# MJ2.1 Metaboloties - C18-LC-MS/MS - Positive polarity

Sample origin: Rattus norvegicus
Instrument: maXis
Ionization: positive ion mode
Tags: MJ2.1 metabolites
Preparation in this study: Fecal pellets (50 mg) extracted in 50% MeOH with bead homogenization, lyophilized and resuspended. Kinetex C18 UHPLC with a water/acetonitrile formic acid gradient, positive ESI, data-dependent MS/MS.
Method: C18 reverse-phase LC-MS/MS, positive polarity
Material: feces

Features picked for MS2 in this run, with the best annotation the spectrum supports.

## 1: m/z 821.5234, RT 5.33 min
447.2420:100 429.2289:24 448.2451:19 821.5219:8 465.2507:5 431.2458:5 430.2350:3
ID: No annotation.

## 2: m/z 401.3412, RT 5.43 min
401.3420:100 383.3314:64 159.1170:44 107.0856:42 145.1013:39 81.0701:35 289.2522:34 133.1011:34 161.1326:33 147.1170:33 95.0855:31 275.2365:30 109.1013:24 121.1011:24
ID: Neutral formula C27H48O4 ([M+H-2H2O]+); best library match 5beta-Cholestane-3alpha,7alpha,12alpha,26-tetrol, SMILES CC(CO)CCCC(C)C1CCC2C3C(O)CC4CC(O)CCC4(C)C3CC(O)C12C. Compound class: Lipids and lipid-like molecules > Steroids and steroid derivatives.
Peak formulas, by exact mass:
  m/z 401.3420 C27H45O2+ (precursor)
  m/z 383.3314 C27H43O+ (H2O lost)
  m/z 289.2522 C20H33O+ (C7H12O lost)
  m/z 275.2365 C19H31O+ (C8H14O lost)
  m/z 161.1326 C12H17+
  m/z 159.1170 C12H15+
  m/z 147.1170 C11H15+
  m/z 145.1013 C11H13+
  m/z 133.1011 C10H13+
  m/z 121.1011 C9H13+
  m/z 109.1013 C8H13+
  m/z 107.0856 C8H11+
  m/z 95.0855 C7H11+

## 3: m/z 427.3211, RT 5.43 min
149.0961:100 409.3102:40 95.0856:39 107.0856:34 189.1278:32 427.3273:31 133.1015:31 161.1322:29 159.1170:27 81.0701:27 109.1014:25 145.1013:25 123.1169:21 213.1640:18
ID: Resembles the [M+H-H2O]+ spectrum of 9-acetyl-17-hydroxy-10,14-dimethyl-20-oxahexacyclo[11.9.0.0<2,10>.0<4,9>.0<14, 19>.0<19,21>]docosane (CC(=O)C12CCCCC1CC1C3CC4OC45CC(O)CCC5(C)C3CCC12C, m/z 369.2788); the precursor differs by +C3H6O. Ion formula C28H43O3+. The scaffold is a hypothesis.
Peak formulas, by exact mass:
  m/z 409.3102 C28H41O2+ (H2O lost)
  m/z 213.1640 C16H21+
  m/z 189.1278 C13H17O+
  m/z 161.1322 C12H17+
  m/z 159.1170 C12H15+
  m/z 149.0961 C10H13O+
  m/z 145.1013 C11H13+
  m/z 133.1015 C10H13+
  m/z 109.1014 C8H13+
  m/z 107.0856 C8H11+
  m/z 95.0856 C7H11+
  m/z 81.0701 C6H9+

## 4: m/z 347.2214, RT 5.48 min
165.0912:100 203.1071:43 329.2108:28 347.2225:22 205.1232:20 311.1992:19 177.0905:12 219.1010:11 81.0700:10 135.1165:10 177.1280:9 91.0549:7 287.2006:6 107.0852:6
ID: Likely formula C21H30O4 ([M+H]+, ion C21H31O4+). Confidence 0.91.
Peak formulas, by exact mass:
  m/z 347.2225 C21H31O4+ (precursor)
  m/z 329.2108 C21H29O3+ (H2O lost)
  m/z 287.2006 C19H27O2+ (C2H4O2 lost)
  m/z 219.1010 C13H15O3+ (C8H16O lost)
  m/z 205.1232 C13H17O2+ (C8H14O2 lost)
  m/z 203.1071 C13H15O2+ (C8H16O2 lost)
  m/z 177.1280 C12H17O+ (C9H14O3 lost)
  m/z 177.0905 C11H13O2+ (C10H18O2 lost)
  m/z 165.0912 C10H13O2+ (C11H18O2 lost)
  m/z 135.1165 C10H15+
  m/z 107.0852 C8H11+
  m/z 91.0549 C7H7+
  m/z 81.0700 C6H9+
Ranked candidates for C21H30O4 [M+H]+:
  Cc1c(C)c2c(c(C)c1O)C=CC(C)(CCCC(C)CCC(=O)O)O2 (in silico), p=13%
  none of these, p=87%

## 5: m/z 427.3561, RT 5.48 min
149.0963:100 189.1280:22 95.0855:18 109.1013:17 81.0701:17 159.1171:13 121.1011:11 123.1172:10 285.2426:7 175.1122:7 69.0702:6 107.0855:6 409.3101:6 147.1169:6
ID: Composition C29H47O2+; not identified further. Likely class: Steroids and steroid derivatives. Confidence 0.99.
Peak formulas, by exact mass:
  m/z 189.1280 C13H17O+
  m/z 175.1122 C12H15O+
  m/z 159.1171 C12H15+
  m/z 149.0963 C10H13O+
  m/z 147.1169 C11H15+
  m/z 123.1172 C9H15+
  m/z 121.1011 C9H13+
  m/z 109.1013 C8H13+
  m/z 107.0855 C8H11+
  m/z 95.0855 C7H11+
  m/z 81.0701 C6H9+
  m/z 69.0702 C5H9+

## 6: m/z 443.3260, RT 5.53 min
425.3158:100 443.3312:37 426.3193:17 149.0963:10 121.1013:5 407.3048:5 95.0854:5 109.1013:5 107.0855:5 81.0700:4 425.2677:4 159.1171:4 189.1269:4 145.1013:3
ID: Formula only (level 4): C27H42N2O3, [M+H]+.
Peak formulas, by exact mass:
  m/z 443.3312 C27H43N2O3+ (precursor)
  m/z 425.3158 C27H41N2O2+ (H2O lost)
  m/z 407.3048 C27H39N2O+ (2 H2O lost)
  m/z 149.0963 C10H13O+
  m/z 121.1013 C9H13+
  m/z 109.1013 C8H13+
  m/z 107.0855 C8H11+
  m/z 95.0854 C7H11+
  m/z 81.0700 C6H9+

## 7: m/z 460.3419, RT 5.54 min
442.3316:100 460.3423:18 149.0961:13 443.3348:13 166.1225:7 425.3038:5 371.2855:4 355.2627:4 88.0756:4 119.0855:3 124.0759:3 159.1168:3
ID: Composition C28H46NO4+; not identified further. Confidence 0.99.
Peak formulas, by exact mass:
  m/z 460.3423 C28H46NO4+ (precursor)
  m/z 442.3316 C28H44NO3+ (H2O lost)
  m/z 425.3038 C28H41O3+ (H2O + NH3 lost)
  m/z 166.1225 C10H16NO+
  m/z 149.0961 C10H13O+

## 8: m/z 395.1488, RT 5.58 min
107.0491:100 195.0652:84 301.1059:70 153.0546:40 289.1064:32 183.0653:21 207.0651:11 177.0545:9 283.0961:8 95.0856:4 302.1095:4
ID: Composition C23H23O6+; not identified further. Likely class: Diarylheptanoids. Confidence 1.00.
Peak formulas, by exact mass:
  m/z 301.1059 C17H17O5+ (C6H6O lost)
  m/z 289.1064 C16H17O5+ (C7H6O lost)
  m/z 283.0961 C17H15O4+ (C6H8O2 lost)
  m/z 207.0651 C11H11O4+ (C12H12O2 lost)
  m/z 195.0652 C10H11O4+
  m/z 183.0653 C9H11O4+
  m/z 177.0545 C10H9O3+
  m/z 153.0546 C8H9O3+
  m/z 107.0491 C7H7O+

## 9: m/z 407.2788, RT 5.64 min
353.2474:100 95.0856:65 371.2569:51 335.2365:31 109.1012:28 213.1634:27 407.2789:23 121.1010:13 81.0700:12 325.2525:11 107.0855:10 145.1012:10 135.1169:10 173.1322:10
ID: Likely formula C24H38O5 ([M+H]+, ion C24H39O5+). Likely class: Steroids and steroid derivatives. Confidence 0.92.
Peak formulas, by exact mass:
  m/z 407.2789 C24H39O5+ (precursor)
  m/z 371.2569 C24H35O3+ (2 H2O lost)
  m/z 353.2474 C24H33O2+ (3 H2O lost)
  m/z 335.2365 C24H31O+ (H8O4 lost)
  m/z 325.2525 C23H33O+ (CH6O4 lost)
  m/z 213.1634 C16H21+ (C8H18O5 lost)
  m/z 173.1322 C13H17+
  m/z 145.1012 C11H13+
  m/z 135.1169 C10H15+
  m/z 121.1010 C9H13+
  m/z 109.1012 C8H13+
  m/z 107.0855 C8H11+
  m/z 95.0856 C7H11+
  m/z 81.0700 C6H9+

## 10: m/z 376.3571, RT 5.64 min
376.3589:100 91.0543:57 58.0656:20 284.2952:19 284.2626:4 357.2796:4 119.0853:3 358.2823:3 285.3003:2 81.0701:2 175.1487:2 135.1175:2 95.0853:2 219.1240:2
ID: Likely formula C25H46NO ([M]+, ion C25H46NO+). Likely class: Benzene and substituted derivatives. Confidence 0.95.
Peak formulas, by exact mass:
  m/z 376.3589 C25H46NO+ (precursor)
  m/z 284.2952 C18H38NO+ (C7H8 lost)
  m/z 119.0853 C9H11+
  m/z 91.0543 C7H7+
  m/z 58.0656 C3H8N+
Ranked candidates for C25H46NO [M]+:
  C[N+](C)(CCCCCCCCCCCCCCCCO)Cc1ccccc1 (in silico), p=18%
  none of these, p=82%

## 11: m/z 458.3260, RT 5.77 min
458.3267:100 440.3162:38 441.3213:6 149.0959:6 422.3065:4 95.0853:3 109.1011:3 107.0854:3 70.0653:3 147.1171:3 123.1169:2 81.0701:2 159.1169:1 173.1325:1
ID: Composition C28H44NO4+; not identified further. Confidence 0.99.
Peak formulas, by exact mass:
  m/z 458.3267 C28H44NO4+ (precursor)
  m/z 440.3162 C28H42NO3+ (H2O lost)
  m/z 422.3065 C28H40NO2+ (2 H2O lost)
  m/z 149.0959 C10H13O+
  m/z 147.1171 C11H15+
  m/z 123.1169 C9H15+
  m/z 109.1011 C8H13+
  m/z 107.0854 C8H11+
  m/z 95.0853 C7H11+
  m/z 81.0701 C6H9+
  m/z 70.0653 C4H8N+

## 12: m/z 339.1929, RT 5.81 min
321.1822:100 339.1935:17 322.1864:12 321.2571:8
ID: Likely formula C20H28O3 ([M+Na]+, ion C20H28NaO3+). Confidence 0.90.
Peak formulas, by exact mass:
  m/z 339.1935 C20H28NaO3+ (precursor)
  m/z 321.1822 C20H26NaO2+ (H2O lost)
Ranked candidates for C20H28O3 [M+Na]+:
  CC(C)(O)c1ccc2c(c1)CCC1C(C)(C(=O)O)CCCC21C, p=46%
  CC(C)c1ccc2c(c1)C(O)CC1C(C)(C(=O)O)CCCC21C, p=10%
  none of these, p=44%

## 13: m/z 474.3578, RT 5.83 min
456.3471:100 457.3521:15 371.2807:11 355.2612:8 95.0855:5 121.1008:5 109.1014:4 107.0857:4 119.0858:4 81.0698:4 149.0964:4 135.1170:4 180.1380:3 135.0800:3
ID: Composition C29H48NO4+; not identified further. Confidence 0.97.
Peak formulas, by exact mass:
  m/z 456.3471 C29H46NO3+ (H2O lost)
  m/z 371.2807 C24H37NO2+•
  m/z 149.0964 C10H13O+
  m/z 121.1008 C9H13+
  m/z 119.0858 C9H11+
  m/z 109.1014 C8H13+
  m/z 107.0857 C8H11+
  m/z 95.0855 C7H11+
  m/z 81.0698 C6H9+

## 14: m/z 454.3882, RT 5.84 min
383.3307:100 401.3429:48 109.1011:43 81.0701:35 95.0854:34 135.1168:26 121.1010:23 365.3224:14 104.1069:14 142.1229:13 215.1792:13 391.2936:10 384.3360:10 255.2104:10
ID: Likely formula C27H48O4 ([M+NH4]+, ion C27H52NO4+). Likely class: Steroids and steroid derivatives. Confidence 0.93.
Peak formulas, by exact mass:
  m/z 401.3429 C27H45O2+ (2 H2O + NH3 lost)
  m/z 383.3307 C27H43O+ (H9NO3 lost)
  m/z 215.1792 C16H23+
  m/z 135.1168 C10H15+
  m/z 121.1010 C9H13+
  m/z 109.1011 C8H13+
  m/z 95.0854 C7H11+
  m/z 81.0701 C6H9+

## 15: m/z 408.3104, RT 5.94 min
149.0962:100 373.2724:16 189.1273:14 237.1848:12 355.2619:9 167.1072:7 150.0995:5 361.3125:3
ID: Composition C24H42NO4+; not identified further. Confidence 1.00.
Peak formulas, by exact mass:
  m/z 373.2724 C24H37O3+ (H2O + NH3 lost)
  m/z 355.2619 C24H35O2+ (2 H2O + NH3 lost)
  m/z 237.1848 C15H25O2+ (C9H17NO2 lost)
  m/z 189.1273 C13H17O+
  m/z 167.1072 C10H15O2+
  m/z 149.0962 C10H13O+

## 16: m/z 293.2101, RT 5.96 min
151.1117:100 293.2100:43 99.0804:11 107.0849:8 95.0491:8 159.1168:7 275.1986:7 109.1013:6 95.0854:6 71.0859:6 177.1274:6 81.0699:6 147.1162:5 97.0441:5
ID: Composition C18H29O3+; not identified further. Confidence 1.00.
Peak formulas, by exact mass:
  m/z 293.2100 C18H29O3+ (precursor)
  m/z 177.1274 C12H17O+ (C6H12O2 lost)
  m/z 159.1168 C12H15+ (C6H14O3 lost)
  m/z 151.1117 C10H15O+ (C8H14O2 lost)
  m/z 147.1162 C11H15+ (C7H14O3 lost)
  m/z 109.1013 C8H13+ (C10H16O3 lost)
  m/z 107.0849 C8H11+ (C10H18O3 lost)
  m/z 99.0804 C6H11O+ (C12H18O2 lost)
  m/z 95.0854 C7H11+ (C11H18O3 lost)
  m/z 95.0491 C6H7O+ (C12H22O2 lost)
  m/z 81.0699 C6H9+
  m/z 71.0859 C5H11+
Ranked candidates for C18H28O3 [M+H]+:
  CCCCCc1ccc(C=CCCCCCCC(=O)O)o1 (in silico), p=12%
  none of these, p=88%

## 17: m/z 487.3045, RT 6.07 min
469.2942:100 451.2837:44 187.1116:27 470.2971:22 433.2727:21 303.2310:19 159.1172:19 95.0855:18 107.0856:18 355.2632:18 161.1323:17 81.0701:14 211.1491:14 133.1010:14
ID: Composition C29H43O6+; not identified further. Confidence 0.99.
Peak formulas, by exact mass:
  m/z 469.2942 C29H41O5+ (H2O lost)
  m/z 451.2837 C29H39O4+ (2 H2O lost)
  m/z 433.2727 C29H37O3+ (3 H2O lost)
  m/z 355.2632 C24H35O2+ (C5H8O4 lost)
  m/z 303.2310 C20H31O2+ (C9H12O4 lost)
  m/z 211.1491 C16H19+
  m/z 187.1116 C13H15O+
  m/z 161.1323 C12H17+
  m/z 159.1172 C12H15+
  m/z 133.1010 C10H13+
  m/z 107.0856 C8H11+
  m/z 95.0855 C7H11+
  m/z 81.0701 C6H9+

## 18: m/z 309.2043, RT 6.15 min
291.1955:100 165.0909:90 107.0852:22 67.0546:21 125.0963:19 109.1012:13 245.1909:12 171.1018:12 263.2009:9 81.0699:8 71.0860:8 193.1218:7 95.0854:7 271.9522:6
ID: Composition C18H29O4+; not identified further. Confidence 0.99.
Peak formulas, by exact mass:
  m/z 291.1955 C18H27O3+ (H2O lost)
  m/z 263.2009 C17H27O2+ (CH2O2 lost)
  m/z 245.1909 C17H25O+ (CH2O2 + H2O lost)
  m/z 193.1218 C12H17O2+ (C6H12O2 lost)
  m/z 171.1018 C9H15O3+ (C9H14O lost)
  m/z 165.0909 C10H13O2+ (C8H16O2 lost)
  m/z 125.0963 C8H13O+ (C10H16O3 lost)
  m/z 109.1012 C8H13+
  m/z 107.0852 C8H11+
  m/z 95.0854 C7H11+
  m/z 81.0699 C6H9+
  m/z 71.0860 C5H11+
  m/z 67.0546 C5H7+

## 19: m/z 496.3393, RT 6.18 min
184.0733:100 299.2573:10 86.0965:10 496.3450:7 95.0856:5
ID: Composition C24H51NO7P+; not identified further. Likely class: Glycerophospholipids. Confidence 1.00.
Peak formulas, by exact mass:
  m/z 496.3450 C24H51NO7P+ (precursor)
  m/z 299.2573 C18H35O3+ (C6H16NO4P lost)
  m/z 184.0733 C5H15NO4P+
  m/z 95.0856 C7H11+
  m/z 86.0965 C5H12N+

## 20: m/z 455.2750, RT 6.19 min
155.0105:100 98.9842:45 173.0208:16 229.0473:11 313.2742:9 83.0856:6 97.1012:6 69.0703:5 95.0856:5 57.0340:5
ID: Likely formula C21H43O8P ([M+H]+, ion C21H44O8P+). Likely class: Glycerophospholipids. Confidence 0.97.
Peak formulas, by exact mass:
  m/z 313.2742 C19H37O3+ (C2H7O5P lost)
  m/z 229.0473 C6H14O7P+
  m/z 173.0208 C3H10O6P+
  m/z 155.0105 C3H8O5P+
  m/z 98.9842 H4O4P+
  m/z 97.1012 C7H13+
  m/z 95.0856 C7H11+
  m/z 83.0856 C6H11+
  m/z 69.0703 C5H9+
  m/z 57.0340 C3H5O+

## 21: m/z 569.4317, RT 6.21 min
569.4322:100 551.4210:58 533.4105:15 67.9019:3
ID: Composition C35H57N2O4+; not identified further. Confidence 0.90.
Peak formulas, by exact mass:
  m/z 569.4322 C35H57N2O4+ (precursor)
  m/z 551.4210 C35H55N2O3+ (H2O lost)
  m/z 533.4105 C35H53N2O2+ (2 H2O lost)

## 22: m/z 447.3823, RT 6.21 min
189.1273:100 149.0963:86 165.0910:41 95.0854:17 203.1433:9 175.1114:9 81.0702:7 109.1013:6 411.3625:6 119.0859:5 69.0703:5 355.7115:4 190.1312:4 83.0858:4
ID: Composition C29H51O3+; not identified further. Likely class: Prenol lipids. Confidence 0.97.
Peak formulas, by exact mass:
  m/z 411.3625 C29H47O+ (2 H2O lost)
  m/z 203.1433 C14H19O+
  m/z 189.1273 C13H17O+
  m/z 175.1114 C12H15O+
  m/z 165.0910 C10H13O2+
  m/z 149.0963 C10H13O+
  m/z 119.0859 C9H11+
  m/z 109.1013 C8H13+
  m/z 95.0854 C7H11+
  m/z 81.0702 C6H9+
  m/z 69.0703 C5H9+

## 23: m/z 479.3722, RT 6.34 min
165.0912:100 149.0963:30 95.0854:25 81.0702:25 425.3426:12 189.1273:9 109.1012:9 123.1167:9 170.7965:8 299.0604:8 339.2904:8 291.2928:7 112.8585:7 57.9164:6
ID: Likely formula C29H50O5 ([M+H]+, ion C29H51O5+). Likely class: Prenol lipids. Confidence 0.93.
Peak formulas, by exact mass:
  m/z 425.3426 C29H45O2+ (3 H2O lost)
  m/z 339.2904 C21H39O3+ (C8H12O2 lost)
  m/z 189.1273 C13H17O+
  m/z 165.0912 C10H13O2+
  m/z 149.0963 C10H13O+
  m/z 123.1167 C9H15+
  m/z 109.1012 C8H13+
  m/z 95.0854 C7H11+
  m/z 81.0702 C6H9+
Ranked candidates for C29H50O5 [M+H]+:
  Cc1c(C)c2c(c(C)c1O)CCC(C)(CCCC(C)CCCC(C)(O)CCC(O)C(C)(C)O)O2, p=30%
  CCC(O)C(O)CCC(C)(O)CCCC(C)CCCC1(C)CCc2c(C)c(O)c(C)c(C)c2O1, p=7%
  Cc1c(C)c2c(c(C)c1O)CCC(C)(CCCC(CO)CCCC(CO)CCCC(C)CO)O2, p=5%
  none of these, p=58%

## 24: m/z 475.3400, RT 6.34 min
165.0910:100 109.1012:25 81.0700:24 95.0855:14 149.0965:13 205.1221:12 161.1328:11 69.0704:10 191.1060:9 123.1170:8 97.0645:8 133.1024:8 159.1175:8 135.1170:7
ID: Composition C29H47O5+; not identified further. Likely class: Prenol lipids. Confidence 0.99.
Peak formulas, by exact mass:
  m/z 205.1221 C13H17O2+
  m/z 191.1060 C12H15O2+
  m/z 165.0910 C10H13O2+
  m/z 161.1328 C12H17+
  m/z 159.1175 C12H15+
  m/z 149.0965 C10H13O+
  m/z 135.1170 C10H15+
  m/z 123.1170 C9H15+
  m/z 109.1012 C8H13+
  m/z 97.0645 C6H9O+
  m/z 95.0855 C7H11+
  m/z 81.0700 C6H9+
  m/z 69.0704 C5H9+

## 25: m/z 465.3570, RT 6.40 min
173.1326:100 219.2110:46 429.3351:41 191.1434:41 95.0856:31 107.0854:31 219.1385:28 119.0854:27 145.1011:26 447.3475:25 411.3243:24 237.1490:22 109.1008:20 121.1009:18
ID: Composition C28H49O5+; not identified further. Confidence 0.99.
Peak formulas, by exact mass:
  m/z 447.3475 C28H47O4+ (H2O lost)
  m/z 429.3351 C28H45O3+ (2 H2O lost)
  m/z 411.3243 C28H43O2+ (3 H2O lost)
  m/z 237.1490 C14H21O3+
  m/z 219.2110 C16H27+
  m/z 219.1385 C14H19O2+
  m/z 191.1434 C13H19O+
  m/z 173.1326 C13H17+
  m/z 145.1011 C11H13+
  m/z 121.1009 C9H13+
  m/z 119.0854 C9H11+
  m/z 109.1008 C8H13+
  m/z 107.0854 C8H11+
  m/z 95.0856 C7H11+

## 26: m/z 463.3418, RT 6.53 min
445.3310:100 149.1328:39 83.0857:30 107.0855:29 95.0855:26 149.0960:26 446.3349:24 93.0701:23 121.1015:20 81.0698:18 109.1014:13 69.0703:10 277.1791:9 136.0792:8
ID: Composition C28H47O5+; not identified further. Confidence 1.00.
Peak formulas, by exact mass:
  m/z 445.3310 C28H45O4+ (H2O lost)
  m/z 277.1791 C17H25O3+ (C11H22O2 lost)
  m/z 149.1328 C11H17+
  m/z 149.0960 C10H13O+
  m/z 121.1015 C9H13+
  m/z 109.1014 C8H13+
  m/z 107.0855 C8H11+
  m/z 95.0855 C7H11+
  m/z 93.0701 C7H9+
  m/z 83.0857 C6H11+
  m/z 81.0698 C6H9+
  m/z 69.0703 C5H9+

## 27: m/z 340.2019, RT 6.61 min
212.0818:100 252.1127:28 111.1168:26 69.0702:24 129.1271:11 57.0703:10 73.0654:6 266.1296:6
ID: Likely formula C20H25N3O2 ([M+H]+, ion C20H26N3O2+). Confidence 0.81.
Peak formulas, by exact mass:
  m/z 266.1296 C16H16N3O+ (C4H10O lost)
  m/z 252.1127 C15H14N3O+ (C5H12O lost)
  m/z 212.0818 C12H10N3O+ (C8H16O lost)
  m/z 129.1271 C8H17O+
  m/z 111.1168 C8H15+
  m/z 73.0654 C4H9O+
  m/z 69.0702 C5H9+
  m/z 57.0703 C4H9+

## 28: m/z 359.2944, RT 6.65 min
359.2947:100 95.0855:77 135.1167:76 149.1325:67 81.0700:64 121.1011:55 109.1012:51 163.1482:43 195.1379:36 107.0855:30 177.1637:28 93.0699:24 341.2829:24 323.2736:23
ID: Composition C24H39O2+; not identified further. Likely class: Steroids and steroid derivatives. Confidence 1.00.
Peak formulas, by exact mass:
  m/z 359.2947 C24H39O2+ (precursor)
  m/z 341.2829 C24H37O+ (H2O lost)
  m/z 323.2736 C24H35+ (2 H2O lost)
  m/z 195.1379 C12H19O2+ (C12H20 lost)
  m/z 177.1637 C13H21+ (C11H18O2 lost)
  m/z 163.1482 C12H19+ (C12H20O2 lost)
  m/z 149.1325 C11H17+
  m/z 135.1167 C10H15+
  m/z 121.1011 C9H13+
  m/z 109.1012 C8H13+
  m/z 107.0855 C8H11+
  m/z 95.0855 C7H11+
  m/z 93.0699 C7H9+
  m/z 81.0700 C6H9+

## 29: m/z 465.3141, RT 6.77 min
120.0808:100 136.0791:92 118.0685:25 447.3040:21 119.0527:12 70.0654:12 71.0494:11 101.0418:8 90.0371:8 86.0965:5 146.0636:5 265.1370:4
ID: Likely formula C26H44N2O3S ([M+H]+, ion C26H45N2O3S+). Likely class: Carboxylic acids and derivatives. Confidence 0.81.
Peak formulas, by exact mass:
  m/z 447.3040 C26H43N2O2S+ (H2O lost)
  m/z 265.1370 C14H21N2OS+
  m/z 146.0636 C6H12NOS+
  m/z 136.0791 C5H14NOS+
  m/z 120.0808 C8H10N+
  m/z 119.0527 C5H11OS+
  m/z 118.0685 C5H12NS+
  m/z 101.0418 C5H9S+
  m/z 90.0371 C3H8NS+
  m/z 86.0965 C5H12N+
  m/z 71.0494 C4H7O+
  m/z 70.0654 C4H8N+
Ranked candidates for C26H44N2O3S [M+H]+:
  CCCCCCCCCCCC(=O)NC(Cc1ccccc1)C(=O)NC(CO)CCSC (in silico), p=17%
  none of these, p=83%

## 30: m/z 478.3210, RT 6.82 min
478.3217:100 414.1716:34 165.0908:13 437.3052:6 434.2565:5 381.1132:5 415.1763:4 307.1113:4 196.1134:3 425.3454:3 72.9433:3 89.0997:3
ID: Not annotated.

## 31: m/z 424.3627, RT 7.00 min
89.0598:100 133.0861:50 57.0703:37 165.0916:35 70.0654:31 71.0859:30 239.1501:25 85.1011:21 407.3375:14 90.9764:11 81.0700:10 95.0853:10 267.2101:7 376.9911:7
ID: Composition C22H50NO6+; not identified further. Likely class: Organooxygen compounds. Confidence 0.99.
Peak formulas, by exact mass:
  m/z 407.3375 C22H47O6+ (NH3 lost)
  m/z 165.0916 C10H13O2+
  m/z 95.0853 C7H11+
  m/z 85.1011 C6H13+
  m/z 81.0700 C6H9+
  m/z 71.0859 C5H11+
  m/z 57.0703 C4H9+

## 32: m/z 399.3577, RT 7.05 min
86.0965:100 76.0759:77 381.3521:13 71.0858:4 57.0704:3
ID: Likely formula C23H46N2O3 ([M+H]+, ion C23H47N2O3+). Likely class: Carboxylic acids and derivatives. Confidence 0.93.
Peak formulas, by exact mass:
  m/z 86.0965 C5H12N+
  m/z 76.0759 C3H10NO+

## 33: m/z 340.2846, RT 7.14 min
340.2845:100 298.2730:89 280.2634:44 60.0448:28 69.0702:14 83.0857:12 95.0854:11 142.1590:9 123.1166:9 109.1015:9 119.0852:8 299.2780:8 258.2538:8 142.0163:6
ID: Composition C20H38NO3+; not identified further. Confidence 1.00.
Peak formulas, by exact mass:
  m/z 340.2845 C20H38NO3+ (precursor)
  m/z 298.2730 C18H36NO2+ (C2H2O lost)
  m/z 280.2634 C18H34NO+ (C2H4O2 lost)
  m/z 142.1590 C9H20N+ (C11H18O3 lost)
  m/z 123.1166 C9H15+
  m/z 119.0852 C9H11+
  m/z 109.1015 C8H13+
  m/z 95.0854 C7H11+
  m/z 83.0857 C6H11+
  m/z 69.0702 C5H9+
  m/z 60.0448 C2H6NO+

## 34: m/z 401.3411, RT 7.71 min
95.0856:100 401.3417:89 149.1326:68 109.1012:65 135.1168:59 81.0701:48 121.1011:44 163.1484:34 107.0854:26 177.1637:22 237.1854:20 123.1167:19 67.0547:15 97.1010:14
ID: Level 3: related to the [M+H-H2O]+ ion of Lithocholic acid, CC(CCC(=O)O)C1CCC2C3CCC4CC(O)CCC4(C)C3CCC12C, with +C3H6 (+42.0470 Da). Ion formula C27H45O2+. Treat the relationship as a lead only.
Peak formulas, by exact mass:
  m/z 401.3417 C27H45O2+ (precursor)
  m/z 237.1854 C15H25O2+ (C12H20 lost)
  m/z 177.1637 C13H21+
  m/z 163.1484 C12H19+
  m/z 149.1326 C11H17+
  m/z 135.1168 C10H15+
  m/z 123.1167 C9H15+
  m/z 121.1011 C9H13+
  m/z 109.1012 C8H13+
  m/z 107.0854 C8H11+
  m/z 97.1010 C7H13+
  m/z 95.0856 C7H11+
  m/z 81.0701 C6H9+
  m/z 67.0547 C5H7+
